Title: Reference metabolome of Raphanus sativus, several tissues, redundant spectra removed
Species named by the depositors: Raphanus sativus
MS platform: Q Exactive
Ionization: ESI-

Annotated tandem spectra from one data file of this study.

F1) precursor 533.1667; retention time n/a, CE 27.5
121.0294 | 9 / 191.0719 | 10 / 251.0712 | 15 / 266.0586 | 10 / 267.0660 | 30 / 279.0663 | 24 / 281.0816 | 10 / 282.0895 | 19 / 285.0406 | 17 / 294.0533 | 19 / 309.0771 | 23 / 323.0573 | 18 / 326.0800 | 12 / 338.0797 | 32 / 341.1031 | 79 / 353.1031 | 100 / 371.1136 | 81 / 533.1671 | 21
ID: Likely formula C26H30O12 ([M-H]-, ion C26H29O12-). Likely class: 2-arylbenzofuran flavonoids. (p = 0.99).
Possible structures for C26H30O12 [M-H]- (probability): COc1cc(C2Oc3c(OC)cc(C=CC(=O)OC4OC(CO)C(O)C(O)C4O)cc3C2CO)ccc1O (in silico) (12%); Aegineoside, COc1cc(C2Oc3c(OC)cc(C=CC(=O)O)cc3C2CO)ccc1OC1OC(CO)C(O)C(O)C1O (5%); something else (83%)
Annotated peaks: 121.0294: C7H5O2-; 191.0719: C11H11O3-; 251.0712: C16H11O3-; 266.0586: C16H10O4-•; 267.0660: C16H11O4-; 279.0663: C17H11O4-; 282.0895: C17H14O4-•; 285.0406: C15H9O6-; 294.0533: C17H10O5-•; 309.0771: C18H13O5-; 323.0573: C18H11O6-; 326.0800: C18H14O6-•; 338.0797: C19H14O6-•; 341.1031: C19H17O6- loss of C7H12O6; 353.1031: C20H17O6- loss of C6H12O6; 371.1136: C20H19O7- loss of C6H10O5; 533.1671: C26H29O12- precursor

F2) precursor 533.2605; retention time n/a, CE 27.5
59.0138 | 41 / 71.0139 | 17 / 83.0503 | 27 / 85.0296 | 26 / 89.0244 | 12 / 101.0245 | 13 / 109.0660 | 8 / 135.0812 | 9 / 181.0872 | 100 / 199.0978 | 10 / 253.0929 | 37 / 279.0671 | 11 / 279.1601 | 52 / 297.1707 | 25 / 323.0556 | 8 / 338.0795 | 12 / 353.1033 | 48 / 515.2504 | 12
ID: Ion formula C25H41O12-; adduct and structure open. (p = 1.00).
Annotated peaks: 59.0138: C2H3O2-; 71.0139: C3H3O2-; 83.0503: C5H7O-; 85.0296: C4H5O2-; 89.0244: C3H5O3-; 101.0245: C4H5O3-; 109.0660: C7H9O-; 135.0812: C9H11O-; 181.0872: C10H13O3-; 199.0978: C10H15O4-; 253.0929: C9H17O8-; 279.0671: C17H11O4-; 279.1601: C16H23O4-; 297.1707: C16H25O5-; 515.2504: C25H39O11- loss of H2O

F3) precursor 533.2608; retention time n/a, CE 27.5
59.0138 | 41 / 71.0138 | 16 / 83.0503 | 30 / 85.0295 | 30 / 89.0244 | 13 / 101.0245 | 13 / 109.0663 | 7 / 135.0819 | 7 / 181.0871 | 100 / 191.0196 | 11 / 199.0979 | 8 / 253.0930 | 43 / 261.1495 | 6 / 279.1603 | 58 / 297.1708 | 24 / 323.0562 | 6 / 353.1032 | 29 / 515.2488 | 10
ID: Ion formula C25H41O12-; adduct and structure open. (p = 1.00).
Annotated peaks: 59.0138: C2H3O2-; 71.0138: C3H3O2-; 83.0503: C5H7O-; 85.0295: C4H5O2-; 89.0244: C3H5O3-; 101.0245: C4H5O3-; 109.0663: C7H9O-; 135.0819: C9H11O-; 181.0871: C10H13O3-; 191.0196: C6H7O7-; 199.0979: C10H15O4-; 253.0930: C9H17O8-; 261.1495: C16H21O3-; 279.1603: C16H23O4-; 297.1708: C16H25O5-

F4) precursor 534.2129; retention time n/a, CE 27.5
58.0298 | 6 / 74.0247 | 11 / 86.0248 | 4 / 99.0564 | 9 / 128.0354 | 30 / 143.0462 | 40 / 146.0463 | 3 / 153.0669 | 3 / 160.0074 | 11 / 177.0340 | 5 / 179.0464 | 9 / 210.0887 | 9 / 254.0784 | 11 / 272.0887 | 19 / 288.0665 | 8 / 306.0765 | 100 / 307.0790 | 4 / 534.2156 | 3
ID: Likely formula C22H37N3O10S ([M-H]-, ion C22H36N3O10S-). Likely class: Carboxylic acids and derivatives. (p = 0.96).
Annotated peaks: 58.0298: C2H4NO-; 74.0247: C2H4NO2-; 86.0248: C3H4NO2-; 99.0564: C4H7N2O-; 128.0354: C5H6NO3-; 143.0462: C5H7N2O3-; 160.0074: C5H6NO3S-; 177.0340: C5H9N2O3S-; 179.0464: C8H7N2O3-; 210.0887: C9H12N3O3-; 254.0784: C10H12N3O5-; 272.0887: C10H14N3O6-; 306.0765: C10H16N3O6S-; 534.2156: C22H36N3O10S- precursor

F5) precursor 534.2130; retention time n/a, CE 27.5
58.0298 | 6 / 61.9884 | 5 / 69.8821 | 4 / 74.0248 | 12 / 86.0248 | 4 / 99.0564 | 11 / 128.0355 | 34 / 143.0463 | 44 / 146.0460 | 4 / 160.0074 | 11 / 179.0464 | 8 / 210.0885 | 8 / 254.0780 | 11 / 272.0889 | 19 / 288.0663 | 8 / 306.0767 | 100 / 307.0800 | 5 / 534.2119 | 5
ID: Likely formula C22H37N3O10S ([M-H]-, ion C22H36N3O10S-). Likely class: Carboxylic acids and derivatives. (p = 0.96).
Annotated peaks: 58.0298: C2H4NO-; 74.0248: C2H4NO2-; 86.0248: C3H4NO2-; 99.0564: C4H7N2O-; 128.0355: C5H6NO3-; 143.0463: C5H7N2O3-; 146.0460: C5H8NO4-; 160.0074: C5H6NO3S-; 179.0464: C8H7N2O3-; 210.0885: C9H12N3O3-; 272.0889: C10H14N3O6-; 306.0767: C10H16N3O6S-; 534.2119: C22H36N3O10S- precursor
